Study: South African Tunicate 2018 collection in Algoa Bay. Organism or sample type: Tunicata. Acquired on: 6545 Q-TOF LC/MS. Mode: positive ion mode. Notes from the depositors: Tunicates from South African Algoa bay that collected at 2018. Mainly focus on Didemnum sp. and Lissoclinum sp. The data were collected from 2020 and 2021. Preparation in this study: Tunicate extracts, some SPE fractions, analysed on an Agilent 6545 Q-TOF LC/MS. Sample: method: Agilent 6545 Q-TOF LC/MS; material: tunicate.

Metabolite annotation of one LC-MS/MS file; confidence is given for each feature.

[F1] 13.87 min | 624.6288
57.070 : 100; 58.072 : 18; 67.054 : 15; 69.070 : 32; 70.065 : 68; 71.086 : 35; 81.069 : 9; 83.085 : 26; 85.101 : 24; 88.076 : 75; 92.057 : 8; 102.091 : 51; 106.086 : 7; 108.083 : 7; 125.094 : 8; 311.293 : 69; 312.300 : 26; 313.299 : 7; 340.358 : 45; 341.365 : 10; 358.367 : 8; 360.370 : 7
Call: Ion formula C40H82NO3+; adduct and structure open. Likely class: Fatty Acyls.
Fragment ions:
57.070 C4H9+
67.054 C5H7+
69.070 C5H9+
70.065 C4H8N+
71.086 C5H11+
83.085 C6H11+
85.101 C6H13+
88.076 C4H10NO+
102.091 C5H12NO+
106.086 C4H12NO2+
311.293 C20H39O2+
340.358 C22H46NO+
358.367 C22H48NO2+
Structure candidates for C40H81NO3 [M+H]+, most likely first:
2-[2-hydroxyethyl(octadecyl)amino]ethyl octadecanoate, CCCCCCCCCCCCCCCCCCN(CCO)CCOC(=O)CCCCCCCCCCCCCCCCC 0.48
something else 0.52

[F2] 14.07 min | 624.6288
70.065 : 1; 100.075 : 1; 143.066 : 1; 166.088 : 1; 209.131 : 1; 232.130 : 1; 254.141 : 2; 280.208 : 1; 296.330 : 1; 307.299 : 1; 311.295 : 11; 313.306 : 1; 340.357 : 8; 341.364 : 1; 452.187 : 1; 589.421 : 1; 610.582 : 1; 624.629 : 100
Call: Ion formula C40H82NO3+; adduct and structure open. Likely class: Fatty Acyls.
Fragment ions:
70.065 C4H8N+
100.075 C5H10NO+
296.330 C20H42N+
307.299 C21H39O+
311.295 C20H39O2+
340.357 C22H46NO+
624.629 precursor
Structure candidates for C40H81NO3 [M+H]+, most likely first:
2-[2-hydroxyethyl(octadecyl)amino]ethyl octadecanoate, CCCCCCCCCCCCCCCCCCN(CCO)CCOC(=O)CCCCCCCCCCCCCCCCC 0.11
something else 0.89

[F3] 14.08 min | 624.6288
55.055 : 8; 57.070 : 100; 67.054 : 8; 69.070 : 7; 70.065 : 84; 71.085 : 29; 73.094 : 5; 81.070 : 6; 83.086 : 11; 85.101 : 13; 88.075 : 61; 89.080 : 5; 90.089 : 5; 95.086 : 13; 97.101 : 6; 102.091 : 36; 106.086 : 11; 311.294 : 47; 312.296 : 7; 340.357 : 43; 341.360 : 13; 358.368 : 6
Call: Ion formula C40H82NO3+; adduct and structure open. Likely class: Fatty Acyls.
Fragment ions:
55.055 C4H7+
57.070 C4H9+
67.054 C5H7+
69.070 C5H9+
70.065 C4H8N+
71.085 C5H11+
81.070 C6H9+
83.086 C6H11+
85.101 C6H13+
88.075 C4H10NO+
95.086 C7H11+
97.101 C7H13+
102.091 C5H12NO+
106.086 C4H12NO2+
311.294 C20H39O2+
340.357 C22H46NO+
358.368 C22H48NO2+
Structure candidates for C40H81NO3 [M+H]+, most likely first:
2-[2-hydroxyethyl(octadecyl)amino]ethyl octadecanoate, CCCCCCCCCCCCCCCCCCN(CCO)CCOC(=O)CCCCCCCCCCCCCCCCC 0.48
something else 0.52

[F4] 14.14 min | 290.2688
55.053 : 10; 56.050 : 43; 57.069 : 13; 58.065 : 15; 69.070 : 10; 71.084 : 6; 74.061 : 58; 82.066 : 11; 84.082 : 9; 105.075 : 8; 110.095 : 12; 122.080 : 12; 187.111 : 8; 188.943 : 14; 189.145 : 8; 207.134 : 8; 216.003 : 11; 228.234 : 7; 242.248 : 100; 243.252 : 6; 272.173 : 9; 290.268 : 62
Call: Ion formula C16H36NO3+; adduct and structure open.
Fragment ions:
56.050 C3H6N+
58.065 C3H8N+
69.070 C5H9+
74.061 C3H8NO+
82.066 C5H8N+
110.095 C7H12N+
122.080 C4H12NO3+
242.248 C15H32NO+ loss of CH4O2
290.268 precursor

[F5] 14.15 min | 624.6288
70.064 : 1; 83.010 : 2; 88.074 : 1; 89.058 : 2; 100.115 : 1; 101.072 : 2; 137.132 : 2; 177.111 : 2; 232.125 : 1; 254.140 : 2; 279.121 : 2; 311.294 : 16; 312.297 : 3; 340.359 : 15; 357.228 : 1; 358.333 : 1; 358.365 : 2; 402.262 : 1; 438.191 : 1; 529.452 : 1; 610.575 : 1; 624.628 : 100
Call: Ion formula C40H82NO3+; adduct and structure open. Likely class: Fatty Acyls.
Fragment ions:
70.064 C4H8N+
137.132 C10H17+
311.294 C20H39O2+
340.359 C22H46NO+
358.333 C21H44NO3+
624.628 precursor

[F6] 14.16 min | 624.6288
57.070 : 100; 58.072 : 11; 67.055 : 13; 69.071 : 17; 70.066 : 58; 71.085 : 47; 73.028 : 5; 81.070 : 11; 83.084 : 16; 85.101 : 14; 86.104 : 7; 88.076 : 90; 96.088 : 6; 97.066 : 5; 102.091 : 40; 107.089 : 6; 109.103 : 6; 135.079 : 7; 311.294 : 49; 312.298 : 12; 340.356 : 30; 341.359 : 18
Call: Ion formula C40H82NO3+; adduct and structure open.
Fragment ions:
57.070 C4H9+
67.055 C5H7+
69.071 C5H9+
70.066 C4H8N+
71.085 C5H11+
73.028 C3H5O2+
81.070 C6H9+
83.084 C6H11+
85.101 C6H13+
88.076 C4H10NO+
97.066 C6H9O+
102.091 C5H12NO+
311.294 C20H39O2+
340.356 C22H46NO+
Structure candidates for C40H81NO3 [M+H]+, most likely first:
2-[2-hydroxyethyl(octadecyl)amino]ethyl octadecanoate, CCCCCCCCCCCCCCCCCCN(CCO)CCOC(=O)CCCCCCCCCCCCCCCCC 0.48
something else 0.52

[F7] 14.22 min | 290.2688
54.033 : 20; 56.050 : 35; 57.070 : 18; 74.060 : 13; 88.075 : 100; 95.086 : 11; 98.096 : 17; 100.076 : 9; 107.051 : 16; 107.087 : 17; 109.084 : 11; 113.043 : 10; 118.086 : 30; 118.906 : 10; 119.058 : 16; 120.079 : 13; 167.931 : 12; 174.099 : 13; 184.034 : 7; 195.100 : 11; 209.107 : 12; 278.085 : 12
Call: Ion formula C16H36NO3+; adduct and structure open.
Fragment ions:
54.033 C3H4N+
56.050 C3H6N+
57.070 C4H9+
74.060 C3H8NO+
88.075 C4H10NO+
95.086 C7H11+
98.096 C6H12N+
100.076 C5H10NO+
118.086 C5H12NO2+
Structure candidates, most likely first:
16-hydroxypalmitic acid, O=C(O)CCCCCCCCCCCCCCCO as [M+NH4]+ 0.24
hydroxyhexadecanoate, CCCCCCCCCCCCCCC(O)C(=O)O as [M+NH4]+ 0.06
7-hydroxyhexadecanoic acid, CCCCCCCCCC(O)CCCCCC(=O)O as [M+NH4]+ 0.05
9-hydroxyhexadecanoic acid, CCCCCCCC(O)CCCCCCCC(=O)O as [M+NH4]+ 0.05
CCCCC(CC)COCC(O)CNCC(C)(C)CO as [M+H]+ 0.05
something else 0.55

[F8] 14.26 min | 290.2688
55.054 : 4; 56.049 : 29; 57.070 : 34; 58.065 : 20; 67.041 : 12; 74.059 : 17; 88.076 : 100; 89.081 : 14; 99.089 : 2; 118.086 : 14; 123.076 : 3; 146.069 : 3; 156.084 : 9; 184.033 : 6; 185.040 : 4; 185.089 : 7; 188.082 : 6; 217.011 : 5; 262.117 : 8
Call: Ion formula C16H36NO3+; adduct and structure open.
Fragment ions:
56.049 C3H6N+
57.070 C4H9+
58.065 C3H8N+
74.059 C3H8NO+
88.076 C4H10NO+
118.086 C5H12NO2+

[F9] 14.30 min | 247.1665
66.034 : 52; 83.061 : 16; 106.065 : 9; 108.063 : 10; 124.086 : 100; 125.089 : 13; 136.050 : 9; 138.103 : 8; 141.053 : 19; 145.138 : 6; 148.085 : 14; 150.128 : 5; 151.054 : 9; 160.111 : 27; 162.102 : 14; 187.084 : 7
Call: Ion formula C12H19N6+; adduct and structure open.
Fragment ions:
66.034 C4H4N+
83.061 C4H7N2+
106.065 C7H8N+
124.086 C6H10N3+
138.103 C7H12N3+
162.102 C9H12N3+ loss of C3H7N3

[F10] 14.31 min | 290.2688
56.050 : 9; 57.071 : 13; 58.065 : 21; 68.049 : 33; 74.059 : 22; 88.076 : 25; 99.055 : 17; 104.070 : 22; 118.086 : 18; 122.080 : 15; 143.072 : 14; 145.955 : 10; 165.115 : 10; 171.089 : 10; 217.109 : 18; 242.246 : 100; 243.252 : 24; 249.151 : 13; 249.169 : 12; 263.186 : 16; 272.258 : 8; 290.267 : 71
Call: Ion formula C16H36NO3+; adduct and structure open.
Fragment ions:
56.050 C3H6N+
58.065 C3H8N+
68.049 C4H6N+
88.076 C4H10NO+
104.070 C4H10NO2+
118.086 C5H12NO2+
242.246 C15H32NO+ loss of CH4O2
272.258 C16H34NO2+ loss of H2O
290.267 precursor

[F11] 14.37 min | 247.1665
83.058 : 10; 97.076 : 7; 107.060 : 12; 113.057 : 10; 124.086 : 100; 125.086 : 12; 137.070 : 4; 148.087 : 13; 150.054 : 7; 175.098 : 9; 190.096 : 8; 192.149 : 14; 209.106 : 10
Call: Ion formula C12H19N6+; adduct and structure open.
Fragment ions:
97.076 C5H9N2+
107.060 C6H7N2+
124.086 C6H10N3+
148.087 C8H10N3+ loss of C4H9N3
175.098 C9H11N4+ loss of C3H8N2
192.149 C11H18N3+ loss of CHN3

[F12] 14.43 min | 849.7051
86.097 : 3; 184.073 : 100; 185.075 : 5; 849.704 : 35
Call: Ion formula C47H98N2O8P+; adduct and structure open. Likely class: Glycerophospholipids.

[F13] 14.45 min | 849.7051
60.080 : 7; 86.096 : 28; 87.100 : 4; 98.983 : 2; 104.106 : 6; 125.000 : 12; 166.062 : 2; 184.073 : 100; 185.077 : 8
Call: Ion formula C47H98N2O8P+; adduct and structure open.
Fragment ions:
60.080 C3H10N+
86.096 C5H12N+
104.106 C5H14NO+
125.000 C2H6O4P+

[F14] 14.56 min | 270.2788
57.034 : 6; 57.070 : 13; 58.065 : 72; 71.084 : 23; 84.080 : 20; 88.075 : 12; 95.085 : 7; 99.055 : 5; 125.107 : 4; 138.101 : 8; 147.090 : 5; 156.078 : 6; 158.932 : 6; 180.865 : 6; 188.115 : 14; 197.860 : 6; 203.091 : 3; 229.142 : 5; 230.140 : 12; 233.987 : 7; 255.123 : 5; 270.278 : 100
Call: C17H36NO+; most likely C17H35NO as [M+H]+. No structure assigned.
Fragment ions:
57.034 C3H5O+
57.070 C4H9+
58.065 C3H8N+
84.080 C5H10N+
88.075 C4H10NO+
95.085 C7H11+
270.278 precursor
Structure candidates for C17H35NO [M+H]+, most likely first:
4-tridecylmorpholine, CCCCCCCCCCCCCN1CCOCC1 0.17
something else 0.83

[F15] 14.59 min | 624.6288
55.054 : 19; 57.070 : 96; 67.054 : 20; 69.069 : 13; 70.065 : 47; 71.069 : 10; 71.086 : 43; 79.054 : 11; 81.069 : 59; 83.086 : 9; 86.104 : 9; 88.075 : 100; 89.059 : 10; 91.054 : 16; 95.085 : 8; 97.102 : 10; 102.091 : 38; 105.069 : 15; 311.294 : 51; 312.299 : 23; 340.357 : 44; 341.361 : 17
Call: Ion formula C40H82NO3+; adduct and structure open. Likely class: Fatty Acyls.
Fragment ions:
55.054 C4H7+
57.070 C4H9+
67.054 C5H7+
69.069 C5H9+
70.065 C4H8N+
71.086 C5H11+
79.054 C6H7+
81.069 C6H9+
83.086 C6H11+
88.075 C4H10NO+
91.054 C7H7+
95.085 C7H11+
97.102 C7H13+
102.091 C5H12NO+
105.069 C8H9+
311.294 C20H39O2+
340.357 C22H46NO+
Structure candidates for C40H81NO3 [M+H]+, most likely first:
2-[2-hydroxyethyl(octadecyl)amino]ethyl octadecanoate, CCCCCCCCCCCCCCCCCCN(CCO)CCOC(=O)CCCCCCCCCCCCCCCCC 0.48
something else 0.52

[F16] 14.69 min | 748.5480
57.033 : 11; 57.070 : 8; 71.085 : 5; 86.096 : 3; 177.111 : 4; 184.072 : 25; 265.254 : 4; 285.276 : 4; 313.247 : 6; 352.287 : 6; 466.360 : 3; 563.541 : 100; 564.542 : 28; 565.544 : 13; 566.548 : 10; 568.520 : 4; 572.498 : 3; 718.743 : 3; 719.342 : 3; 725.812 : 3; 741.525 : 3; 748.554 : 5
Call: C40H79NO9P+; most likely C40H78NO9P as [M+H]+. No structure assigned.
Fragment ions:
57.033 C3H5O+
57.070 C4H9+
71.085 C5H11+
563.541 C37H71O3+
566.548 C36H72NO3+
748.554 precursor

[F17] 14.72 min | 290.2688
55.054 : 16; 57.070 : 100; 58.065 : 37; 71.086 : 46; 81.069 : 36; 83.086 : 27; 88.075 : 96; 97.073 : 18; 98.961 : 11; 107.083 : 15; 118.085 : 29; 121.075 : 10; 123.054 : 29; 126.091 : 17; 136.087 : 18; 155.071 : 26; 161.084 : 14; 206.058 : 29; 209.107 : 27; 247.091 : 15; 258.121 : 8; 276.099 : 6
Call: Ion formula C16H36NO3+; adduct and structure open.
Fragment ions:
55.054 C4H7+
57.070 C4H9+
58.065 C3H8N+
71.086 C5H11+
81.069 C6H9+
83.086 C6H11+
88.075 C4H10NO+
118.085 C5H12NO2+
126.091 C7H12NO+
Structure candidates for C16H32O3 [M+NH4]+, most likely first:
hydroxyhexadecanoate, CCCCCCCCCCCCCCC(O)C(=O)O 0.09
3-Hydroxyhexadecanoic acid, CCCCCCCCCCCCCC(O)CC(=O)O 0.03
something else 0.88

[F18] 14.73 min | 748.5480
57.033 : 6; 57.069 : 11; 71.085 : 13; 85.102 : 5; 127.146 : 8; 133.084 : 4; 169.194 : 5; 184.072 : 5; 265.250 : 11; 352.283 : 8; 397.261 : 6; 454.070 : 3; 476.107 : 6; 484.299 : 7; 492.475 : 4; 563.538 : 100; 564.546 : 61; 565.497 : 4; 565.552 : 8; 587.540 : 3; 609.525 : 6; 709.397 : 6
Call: Ion formula C40H79NO9P+; adduct and structure open. Likely class: Glycerophospholipids.
Fragment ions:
57.033 C3H5O+
71.085 C5H11+
85.102 C6H13+
169.194 C12H25+
352.283 C21H38NO3+
492.475 C32H62NO2+
563.538 C37H71O3+
565.552 C37H73O3+

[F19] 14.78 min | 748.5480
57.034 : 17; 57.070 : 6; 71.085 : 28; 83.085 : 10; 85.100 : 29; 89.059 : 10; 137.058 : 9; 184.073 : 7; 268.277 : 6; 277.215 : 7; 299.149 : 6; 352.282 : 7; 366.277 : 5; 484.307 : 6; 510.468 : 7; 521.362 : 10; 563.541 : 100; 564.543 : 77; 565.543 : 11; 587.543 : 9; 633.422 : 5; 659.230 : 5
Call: C40H79NO9P+; most likely C40H78NO9P as [M+H]+. No structure assigned. Likely class: Glycerophospholipids.
Fragment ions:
57.034 C3H5O+
57.070 C4H9+
71.085 C5H11+
83.085 C6H11+
85.100 C6H13+
277.215 C18H29O2+
299.149 C15H23O6+
521.362 C27H54O7P+
563.541 C37H71O3+

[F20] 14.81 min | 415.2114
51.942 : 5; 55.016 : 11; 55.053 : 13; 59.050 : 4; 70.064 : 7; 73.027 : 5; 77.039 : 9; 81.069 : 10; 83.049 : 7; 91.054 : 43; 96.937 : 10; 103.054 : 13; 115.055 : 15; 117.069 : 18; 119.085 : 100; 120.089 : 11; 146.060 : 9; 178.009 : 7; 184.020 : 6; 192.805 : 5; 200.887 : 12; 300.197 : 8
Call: Ion formula C24H31O6+; adduct and structure open.
Fragment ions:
55.053 C4H7+
77.039 C6H5+
81.069 C6H9+
83.049 C5H7O+
91.054 C7H7+
103.054 C8H7+
115.055 C9H7+
119.085 C9H11+

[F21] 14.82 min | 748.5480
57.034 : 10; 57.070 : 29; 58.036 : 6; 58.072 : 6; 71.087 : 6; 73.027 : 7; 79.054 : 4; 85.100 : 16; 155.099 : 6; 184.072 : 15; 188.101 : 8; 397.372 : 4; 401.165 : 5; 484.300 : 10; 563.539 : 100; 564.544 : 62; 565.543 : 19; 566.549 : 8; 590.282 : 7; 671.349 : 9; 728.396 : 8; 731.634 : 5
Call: Ion formula C40H79NO9P+; adduct and structure open. Likely class: Glycerophospholipids.
Fragment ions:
57.034 C3H5O+
57.070 C4H9+
79.054 C6H7+
85.100 C6H13+
563.539 C37H71O3+

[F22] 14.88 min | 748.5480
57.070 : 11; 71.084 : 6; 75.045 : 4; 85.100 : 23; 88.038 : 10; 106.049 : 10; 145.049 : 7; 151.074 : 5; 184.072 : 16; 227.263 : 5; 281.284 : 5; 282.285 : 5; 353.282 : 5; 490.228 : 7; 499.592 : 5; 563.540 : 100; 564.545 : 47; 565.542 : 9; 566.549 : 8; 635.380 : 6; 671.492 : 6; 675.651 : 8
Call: C40H79NO9P+; most likely C40H78NO9P as [M+H]+. No structure assigned. Likely class: Glycerophospholipids.
Fragment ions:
57.070 C4H9+
75.045 C3H7O2+
85.100 C6H13+
106.049 C3H8NO3+
145.049 C6H9O4+
281.284 C19H37O+
563.540 C37H71O3+

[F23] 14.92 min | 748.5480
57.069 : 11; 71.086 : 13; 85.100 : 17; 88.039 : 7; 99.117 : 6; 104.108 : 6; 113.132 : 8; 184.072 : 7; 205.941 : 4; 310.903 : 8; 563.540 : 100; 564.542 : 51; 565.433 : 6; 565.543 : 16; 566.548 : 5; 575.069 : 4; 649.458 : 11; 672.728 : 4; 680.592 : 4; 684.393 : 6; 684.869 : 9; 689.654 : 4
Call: Ion formula C40H79NO9P+; adduct and structure open. Likely class: Glycerophospholipids.
Fragment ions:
57.069 C4H9+
71.086 C5H11+
85.100 C6H13+
88.039 C3H6NO2+
99.117 C7H15+
104.108 C5H14NO+
113.132 C8H17+
563.540 C37H71O3+
649.458 C38H66O6P+ loss of C2H13NO3

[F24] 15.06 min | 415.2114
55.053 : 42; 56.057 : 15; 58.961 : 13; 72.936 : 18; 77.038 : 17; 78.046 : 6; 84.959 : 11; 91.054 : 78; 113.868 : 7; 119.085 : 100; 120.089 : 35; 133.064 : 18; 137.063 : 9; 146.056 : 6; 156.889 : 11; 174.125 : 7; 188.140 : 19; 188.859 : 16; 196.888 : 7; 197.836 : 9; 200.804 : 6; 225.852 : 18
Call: Ion formula C24H31O6+; adduct and structure open.
Fragment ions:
55.053 C4H7+
77.038 C6H5+
91.054 C7H7+
119.085 C9H11+
133.064 C9H9O+

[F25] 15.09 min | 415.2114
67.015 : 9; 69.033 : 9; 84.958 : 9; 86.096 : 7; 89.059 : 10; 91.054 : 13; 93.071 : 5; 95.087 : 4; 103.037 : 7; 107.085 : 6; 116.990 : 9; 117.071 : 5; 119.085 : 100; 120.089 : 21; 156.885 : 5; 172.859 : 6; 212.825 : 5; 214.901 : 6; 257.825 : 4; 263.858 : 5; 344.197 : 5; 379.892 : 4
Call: Ion formula C24H31O6+; adduct and structure open.
Fragment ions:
69.033 C4H5O+
91.054 C7H7+
107.085 C8H11+
117.071 C9H9+
119.085 C9H11+

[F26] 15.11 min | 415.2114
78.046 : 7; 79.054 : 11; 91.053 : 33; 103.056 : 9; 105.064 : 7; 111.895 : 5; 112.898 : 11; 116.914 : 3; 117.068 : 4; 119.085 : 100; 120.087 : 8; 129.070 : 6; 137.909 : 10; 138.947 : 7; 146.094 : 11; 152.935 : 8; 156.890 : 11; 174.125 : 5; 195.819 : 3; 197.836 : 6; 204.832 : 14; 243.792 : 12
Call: Ion formula C24H31O6+; adduct and structure open.
Fragment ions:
79.054 C6H7+
91.053 C7H7+
119.085 C9H11+
129.070 C10H9+

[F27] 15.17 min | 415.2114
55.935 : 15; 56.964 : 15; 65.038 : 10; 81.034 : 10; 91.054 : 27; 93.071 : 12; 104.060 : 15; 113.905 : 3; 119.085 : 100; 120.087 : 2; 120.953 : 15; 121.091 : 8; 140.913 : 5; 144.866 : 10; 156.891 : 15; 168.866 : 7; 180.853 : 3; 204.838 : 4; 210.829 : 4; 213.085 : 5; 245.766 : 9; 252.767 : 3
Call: Ion formula C24H31O6+; adduct and structure open.
Fragment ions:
65.038 C5H5+
81.034 C5H5O+
91.054 C7H7+
119.085 C9H11+

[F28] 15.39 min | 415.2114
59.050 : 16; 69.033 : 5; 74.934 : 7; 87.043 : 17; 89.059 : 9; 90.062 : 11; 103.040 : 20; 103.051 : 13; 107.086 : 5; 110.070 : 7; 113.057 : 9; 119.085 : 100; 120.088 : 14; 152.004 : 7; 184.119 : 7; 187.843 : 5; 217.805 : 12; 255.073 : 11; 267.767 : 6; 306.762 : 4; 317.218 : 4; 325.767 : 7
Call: Ion formula C24H31O6+; adduct and structure open.
Fragment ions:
59.050 C3H7O+
69.033 C4H5O+
87.043 C4H7O2+
103.040 C4H7O3+
107.086 C8H11+
119.085 C9H11+
